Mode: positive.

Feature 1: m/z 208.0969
strong (>30%): 148.0757 [C9H10NO+ (loss of C2H4O2)] 149.0598 [C9H9O2+ (loss of C2H5NO)] 160.0757 [C10H10NO+ (loss of CH4O2)] 162.0913 [C10H12NO+ (loss of CH2O2)] 190.0862 [C11H12NO2+ (loss of H2O)] 208.0969 [C11H14NO3+ precursor]
medium (5-30%): 98.0605 [C5H8NO+] 107.0495 [C7H7O+] 172.0757 [C11H10NO+ (loss of 2 H2O)] 177.0784 [C10H11NO2+•]
Identity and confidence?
Ion C11H14NO3+, likely [M+H]+ of C11H13NO3; structure open. Eluted at 437 s.

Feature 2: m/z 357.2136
strong (>30%): 70.0658 [C4H8N+] 86.0970 [C5H12N+] 132.1020 [C6H14NO2+] 181.0971 [C9H13N2O2+] 209.0921 [C10H13N2O3+]
medium (5-30%): 72.0815 [C4H10N+] 84.0450 [C4H6NO+] 116.0708 [C5H10NO2+] 130.0864 [C6H12NO2+] 229.1546 [C11H21N2O3+]
What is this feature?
Ion C16H29N4O5+, likely [M+H]+ of C16H28N4O5; structure open. Likely class: Carboxylic acids and derivatives. Eluted at 454 s.
Candidates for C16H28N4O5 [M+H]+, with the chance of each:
  Gln-Leu-Pro, CC(C)CC(NC(=O)C(N)CCC(N)=O)C(=O)N1CCCC1C(=O)O 0.12
  Gln-Ile-Pro, CCC(C)C(NC(=O)C(N)CCC(N)=O)C(=O)N1CCCC1C(=O)O 0.08
  something else 0.80

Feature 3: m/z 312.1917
strong (>30%): 70.0658 [C4H8N+] 136.0758 [C8H10NO+]
medium (5-30%): 71.0691 91.0547 [C7H7+] 104.0533 116.0709 [C5H10NO2+] 119.0495 [C8H7O+] 169.1336 [C9H17N2O+] 170.1372 198.1320
Identity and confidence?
Ion C15H26N3O4+, likely [M+H]+ of C15H25N3O4; structure open. Eluted at 438 s.

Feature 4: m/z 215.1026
strong (>30%): 70.0658 [C4H8N+] 116.0708 [C5H10NO2+ (loss of C4H5NO2)] 127.0867 [C6H11N2O+ (loss of C3H4O3)] 197.0921 [C9H13N2O3+ (loss of H2O)]
medium (5-30%): 72.0814 [C4H10N+] 85.0402 [C3H5N2O+] 99.0921 [C5H11N2+] 155.0813 [C7H11N2O2+ (loss of C2H4O2)] 169.1335 173.0921 [C7H13N2O3+ (loss of C2H2O)]
Annotation?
Ion C9H15N2O4+, likely [M+H]+ of C9H14N2O4; structure open. Likely class: Carboxylic acids and derivatives. Eluted at 428 s.
Candidates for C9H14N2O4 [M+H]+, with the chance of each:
  1-(2-acetamidoacetyl)pyrrolidine-2-carboxylic acid, CC(=O)NCC(=O)N1CCCC1C(=O)O 0.11
  something else 0.89

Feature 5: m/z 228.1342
strong (>30%): 141.1023 [C7H13N2O+ (loss of C3H5NO2)] 169.0972 [C8H13N2O2+ (loss of C2H5NO)] 211.1077 [C10H15N2O3+ (loss of NH3)]
medium (5-30%): 70.0658 [C4H8N+] 85.0402 [C3H5N2O+] 86.0970 [C5H12N+] 113.0349 [C4H5N2O2+] 113.1076 [C6H13N2+] 210.0956
weak (<5%): 182.1007
What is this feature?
Composition C10H18N3O3+; not identified further. Likely class: Carboxylic acids and derivatives. May be an in-source fragment. Eluted at 433 s.

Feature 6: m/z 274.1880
strong (>30%): 70.0659 [C4H8N+] 72.0815 [C4H10N+] 256.0963 274.1867 [C11H24N5O3+ precursor]
medium (5-30%): 86.0970 [C5H12N+] 129.1024 [C6H13N2O+] 136.0758 [C8H10NO+] 157.0974 [C7H13N2O2+] 175.1192 [C6H15N4O2+ (loss of C5H9NO)] 228.1018
Best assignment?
Ion C11H24N5O3+, likely [M+H]+ of C11H23N5O3; structure open. Likely class: Carboxylic acids and derivatives. Eluted at 444 s.

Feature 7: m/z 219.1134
strong (>30%): 158.0964 [C11H12N+ (loss of CH3NO2)] 175.1229 [C11H15N2+ (loss of CO2)] 219.1126 [C12H15N2O2+ precursor]
medium (5-30%): 94.0656 [C6H8N+] 120.0810 [C8H10N+ (loss of C4H5NO2)] 143.0729 [C10H9N+•] 152.0706 [C8H10NO2+ (loss of C4H5N)] 173.0710 [C10H9N2O+ (loss of C2H6O)] 201.0659 201.1022 [C12H13N2O+ (loss of H2O)]
What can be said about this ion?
Composition C12H15N2O2+; not identified further. Eluted at 446 s.

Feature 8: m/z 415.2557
strong (>30%): 70.0658 [C4H8N+] 72.0814 [C4H10N+] 116.0709 [C5H10NO2+] 203.1026 [C8H15N2O4+] 215.1391 [C10H19N2O3+] 217.1182 [C9H17N2O4+]
medium (5-30%): 86.0970 [C5H12N+] 171.1491 [C9H19N2O+] 199.1441 [C10H19N2O2+] 300.1910
Which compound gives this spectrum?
Ion C19H35N4O6+, likely [M+H]+ of C19H34N4O6; structure open. Eluted at 450 s.

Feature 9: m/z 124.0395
strong (>30%): 96.0448 [C5H6NO+ (loss of CO)] 124.0394 [C6H6NO2+ precursor]
medium (5-30%): 97.0481 112.0396
weak (<5%): 78.0344
Which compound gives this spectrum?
Ion C6H6NO2+, likely [M+H]+ of C6H5NO2; structure open. Eluted at 431 s.

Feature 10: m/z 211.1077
strong (>30%): 70.0658 [C4H8N+] 85.0402 [C3H5N2O+] 86.0970 [C5H12N+] 113.0348 [C4H5N2O2+ (loss of C6H10O)] 113.1076 [C6H13N2+ (loss of C4H2O3)] 141.1022 [C7H13N2O+ (loss of C3H2O2)] 165.1022 [C9H13N2O+ (loss of CH2O2)] 169.0971 [C8H13N2O2+ (loss of C2H2O)] 211.1078 [C10H15N2O3+ precursor]
medium (5-30%): 98.0605 [C5H8NO+]
Which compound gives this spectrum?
Composition C10H15N2O3+; not identified further. Likely class: Carboxylic acids and derivatives. Eluted at 431 s.

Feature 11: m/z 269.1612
strong (>30%): 110.0716 [C5H8N3+]
medium (5-30%): 70.0658 [C4H8N+] 86.0970 [C5H12N+] 136.0619 137.0659 139.1230 156.0767 [C6H10N3O2+] 209.0919 223.1567 [C11H19N4O+ (loss of CH2O2)] 251.1498 [C12H19N4O2+ (loss of H2O)]
Annotation?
Tentative: Histidinyl-Isoleucine (C12H20N4O3, [M+H]+), CCC(C)C(NC(=O)C(N)Cc1c[nH]cn1)C(=O)O, or a close isomer. The spectrum does not separate it from Histidinyl-Leucine (CC(C)CC(NC(=O)C(N)Cc1c[nH]cn1)C(=O)O). Eluted at 447 s.

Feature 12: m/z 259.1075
strong (>30%): 111.0444 [C6H7O2+] 144.0808 [C10H10N+] 170.0601 [C11H8NO+ (loss of C3H7NO2)] 259.1083 [C14H15N2O3+ precursor]
medium (5-30%): 70.0658 [C4H8N+] 88.0398 [C3H6NO2+] 120.0810 [C8H10N+] 130.0653 [C9H8N+] 131.0604 [C8H7N2+] 149.0710 [C8H9N2O+]
What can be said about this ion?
Ion C14H15N2O3+, likely [M+H]+ of C14H14N2O3; structure open. Eluted at 449 s.

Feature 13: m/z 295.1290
strong (>30%): 295.1291 [C14H19N2O5+ precursor]
medium (5-30%): 120.0810 [C8H10N+] 137.0710 [C7H9N2O+] 150.0777 197.0923 [C9H13N2O3+ (loss of C5H6O2)] 231.1129 [C13H15N2O2+ (loss of CH2O2 + H2O)] 277.1190 [C14H17N2O4+ (loss of H2O)]
weak (<5%): 166.0863 [C9H12NO2+] 187.0866 [C11H11N2O+] 246.0999 [C13H14N2O3+•]
Identity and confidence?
Ion C14H19N2O5+, likely [M+H]+ of C14H18N2O5; structure open. Eluted at 441 s.

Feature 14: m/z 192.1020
strong (>30%): 132.0809 [C9H10N+ (loss of C2H4O2)] 146.0602 [C9H8NO+ (loss of C2H6O)] 174.0549 192.1019 [C11H14NO2+ precursor]
medium (5-30%): 105.0703 [C8H9+ (loss of C3H5NO2)] 118.0656 [C8H8N+ (loss of C3H6O2)] 146.0963 [C10H12N+ (loss of CH2O2)] 174.0669 [C11H10O2+•] 174.0913 [C11H12NO+ (loss of H2O)] 174.1107
Identity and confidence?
Composition C11H14NO2+; not identified further. Eluted at 455 s.

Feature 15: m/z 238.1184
strong (>30%): 70.0658 [C4H8N+] 195.1128 [C10H15N2O2+ (loss of HNCO)]
medium (5-30%): 98.0605 [C5H8NO+] 125.0711 [C6H9N2O+] 167.1179 [C9H15N2O+ (loss of C2HNO2)] 238.1198 [C11H16N3O3+ precursor]
What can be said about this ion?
Composition C11H16N3O3+; not identified further. Eluted at 421 s.

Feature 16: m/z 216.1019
strong (>30%): 158.0601 [C10H8NO+ (loss of C3H6O)]
medium (5-30%): 130.0653 [C9H8N+ (loss of C4H6O2)] 216.1019 [C13H14NO2+ precursor]
weak (<5%): 81.0341 [C5H5O+] 159.0679 170.1369
What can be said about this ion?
Ion C13H14NO2+, likely [M+H]+ of C13H13NO2; structure open. Eluted at 420 s.

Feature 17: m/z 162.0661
strong (>30%): 120.0559 [C6H6N3+ (loss of C2H2O)] 162.0664 [C8H8N3O+ precursor]
medium (5-30%): 133.0524 134.0601 144.0556 [C8H6N3+ (loss of H2O)]
weak (<5%): 88.0221 106.0655 [C7H8N+ (loss of CN2O)] 116.0168 116.9722 117.9801
What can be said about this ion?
Ion C8H8N3O+, likely [M+H]+ of C8H7N3O; structure open. Eluted at 427 s.

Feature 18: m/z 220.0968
strong (>30%): 136.0394 [C7H6NO2+ (loss of C5H8O)] 174.0914 [C11H12NO+ (loss of CH2O2)] 202.0864 [C12H12NO2+ (loss of H2O)] 220.0970 [C12H14NO3+ precursor]
medium (5-30%): 90.0555 [C3H8NO2+] 146.0964 [C10H12N+ (loss of C2H2O3)] 159.0679 202.1070
weak (<5%): 131.0731 184.0967
What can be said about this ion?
Composition C12H14NO3+; not identified further. Eluted at 418 s.

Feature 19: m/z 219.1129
strong (>30%): 219.1128 [C12H15N2O2+ precursor]
medium (5-30%): 118.0654 [C8H8N+] 124.0716 130.0653 [C9H8N+ (loss of C3H7NO2)] 144.0808 [C10H10N+ (loss of C2H5NO2)] 157.0762 [C10H9N2+ (loss of C2H6O2)] 171.0917 [C11H11N2+ (loss of CH4O2)] 201.1028 [C12H13N2O+ (loss of H2O)]
weak (<5%): 145.1009 [C11H13+ (loss of CH2N2O2)] 201.1639
What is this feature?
Tentative composition C12H15N2O2+. Eluted at 414 s.

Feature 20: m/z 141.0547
strong (>30%): 81.0340 [C5H5O+ (loss of C2H4O2)] 123.0441 [C7H7O2+ (loss of H2O)]
medium (5-30%): 95.0495 [C6H7O+ (loss of CH2O2)] 141.0545 [C7H9O3+ precursor]
Which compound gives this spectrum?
Ion C7H9O3+, likely [M+H]+ of C7H8O3; structure open. Eluted at 461 s.

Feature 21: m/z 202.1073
strong (>30%): 72.0451 [C3H6NO+] 96.0449 [C5H6NO+] 112.0396 [C5H6NO2+ (loss of C4H10O2)] 113.0237 [C5H5O3+ (loss of C4H11NO)] 114.0553 [C5H8NO2+ (loss of C4H8O2)] 124.0396 [C6H6NO2+ (loss of C3H10O2)] 142.0500 [C6H8NO3+ (loss of C3H8O)] 202.1068 [C9H16NO4+ precursor]
medium (5-30%): 125.0235 [C6H5O3+ (loss of C3H11NO)] 160.0607 [C6H10NO4+ (loss of C3H6)]
Which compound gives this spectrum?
Composition C9H16NO4+; not identified further. Eluted at 413 s.

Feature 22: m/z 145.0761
strong (>30%): 86.0970 118.0654 [C8H8N+ (loss of HCN)] 119.0688
medium (5-30%): 70.0658 86.0064 91.0548 [C7H7+ (loss of C2H2N2)] 104.1074 118.9677 125.0606 128.0498 [C9H6N+ (loss of NH3)]
Which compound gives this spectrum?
Ion C9H9N2+, likely [M+H]+ of C9H8N2; structure open. Eluted at 449 s.

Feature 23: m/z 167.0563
strong (>30%): 110.0352 [C4H4N3O+ (loss of C2H3NO)] 125.0711 167.0565 [C6H7N4O2+ precursor]
medium (5-30%): 83.0610 [C4H7N2+ (loss of C2N2O2)] 84.0450 [C4H6NO+ (loss of C2HN3O)] 107.0858 121.0762 125.0601 128.0456 [C4H6N3O2+ (loss of C2HN)] 149.0710
Which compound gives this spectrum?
Ion C6H7N4O2+, likely [M+H]+ of C6H6N4O2; structure open. Eluted at 413 s.
Candidates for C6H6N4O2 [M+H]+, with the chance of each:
  1-Methylxanthine, Cn1c(=O)[nH]c2nc[nH]c2c1=O 0.13
  3-imino-5-methylpyrrolo[3,4-c]pyrazole-4,6-diol, Cn1c(O)c2c(c1O)C(=N)N=N2 0.03
  something else 0.84

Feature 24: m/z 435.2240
strong (>30%): 70.0658 [C4H8N+] 72.0814 [C4H10N+] 120.0810 [C8H10N+] 187.1077 [C8H15N2O3+]
medium (5-30%): 86.0970 [C5H12N+] 175.1190 [C6H15N4O2+] 176.1069 [C11H14NO+] 217.1185 [C9H17N2O4+] 249.1257 435.2209 [C21H31N4O6+ precursor]
Best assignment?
Ion C21H31N4O6+, likely [M+H]+ of C21H30N4O6; structure open. Likely class: Polypeptides. Eluted at 453 s.
Candidates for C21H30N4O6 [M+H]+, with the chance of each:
  CC(NC(=O)C1CCCN1C(=O)C(Cc1ccccc1)NC(=O)C(N)C(C)O)C(=O)O (in silico) 0.11
  CC(NC(=O)C1CCCN1C(=O)C(NC(=O)C(N)Cc1ccccc1)C(C)O)C(=O)O (in silico) 0.05
  something else 0.84

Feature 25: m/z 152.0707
strong (>30%): 96.0812 [C6H10N+ (loss of C2O2)] 152.0705 [C8H10NO2+ precursor]
medium (5-30%): 80.0500 [C5H6N+ (loss of C3H4O2)] 94.0656 [C6H8N+ (loss of C2H2O2)] 106.0655 [C7H8N+ (loss of CH2O2)] 107.0495 [C7H7O+ (loss of CH3NO)] 109.0525 [C6H7NO+•] 110.0603 [C6H8NO+ (loss of C2H2O)] 124.0758 [C7H10NO+ (loss of CO)] 134.0600 [C8H8NO+ (loss of H2O)]
Best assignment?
Composition C8H10NO2+; not identified further. Eluted at 459 s.

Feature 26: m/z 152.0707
strong (>30%): 134.0601 [C8H8NO+ (loss of H2O)] 152.0706 [C8H10NO2+ precursor]
medium (5-30%): 107.0495 [C7H7O+ (loss of CH3NO)] 107.0859 109.1015 110.0604 [C6H8NO+ (loss of C2H2O)] 124.0758 [C7H10NO+ (loss of CO)] 135.0804
weak (<5%): 93.0703 [C7H9+ (loss of CHNO2)] 95.0496 [C6H7O+ (loss of C2H3NO)]
Annotation?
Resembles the [M+H-H2O]+ spectrum of 3,4-dihydroxyphenylglycol (OCC(O)c1ccc(O)c(O)c1, m/z 153.0546); the precursor differs by +HN -O. Ion formula C8H10NO2+. The scaffold is a hypothesis. Eluted at 435 s.

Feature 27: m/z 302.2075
strong (>30%): 72.0815 [C4H10N+] 86.0970 [C5H12N+] 87.1003 186.1685
medium (5-30%): 73.0848 84.0814 [C5H10N+] 114.0552 [C5H8NO2+] 185.1651 [C10H21N2O+] 200.1839 214.1630
What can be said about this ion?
Ion C14H28N3O4+, likely [M+H]+ of C14H27N3O4; structure open. Eluted at 434 s.

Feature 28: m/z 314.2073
strong (>30%): 110.0716 [C5H8N3+] 268.2018 [C14H26N3O2+ (loss of CH2O2)] 314.2072 [C15H28N3O4+ precursor]
medium (5-30%): 83.0609 [C4H7N2+] 95.0608 [C5H7N2+] 112.0872 [C5H10N3+] 156.0768 [C6H10N3O2+]
weak (<5%): 93.0452 [C5H5N2+] 270.2176 [C14H28N3O2+ (loss of CO2)]
Identity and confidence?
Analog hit: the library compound | CCCCCC(CC)NC(Cc1cnc[nH]1)C(=O)O | [M+H]+ | delta +46.0055 | +CH2O2. Formula C15H27N3O4, [M+H]+. Eluted at 414 s.

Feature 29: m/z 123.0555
strong (>30%): 96.0447 [C5H6NO+ (loss of HCN)] 123.0554 [C6H7N2O+ precursor]
weak (<5%): 78.0343
Best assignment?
Ion C6H7N2O+, likely [M+H]+ of C6H6N2O; structure open. Likely class: Pyridines and derivatives. Eluted at 424 s.
Candidates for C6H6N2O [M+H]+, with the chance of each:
  Nicotinamide, NC(=O)c1cccnc1 0.25
  Picolinamide, NC(=O)c1ccccn1 0.11
  something else 0.64

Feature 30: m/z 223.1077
strong (>30%): 205.0972 [C11H13N2O2+ (loss of H2O)] 223.1078 [C11H15N2O3+ precursor]
medium (5-30%): 120.0811 [C8H10N+] 177.1019 [C10H13N2O+ (loss of CH2O2)] 187.0868 [C11H11N2O+ (loss of 2 H2O)]
weak (<5%): 146.0840 147.0916 [C9H11N2+ (loss of C2H4O3)] 159.0914 [C10H11N2+ (loss of CH2O2 + H2O)] 175.0862 [C10H11N2O+ (loss of CH4O2)] 195.1128 [C10H15N2O2+ (loss of CO)]
Best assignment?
Ion C11H15N2O3+, likely [M+H]+ of C11H14N2O3; structure open. Eluted at 418 s.

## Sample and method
Acquired on: Q Exactive
Extract: ethyl acetate
Medium: modified MYM agar
Run type: medium control
Data set: Streptomyces scabiei 87.22 MYMm/YMSm/OBA positive and negative ionization mode
Accession: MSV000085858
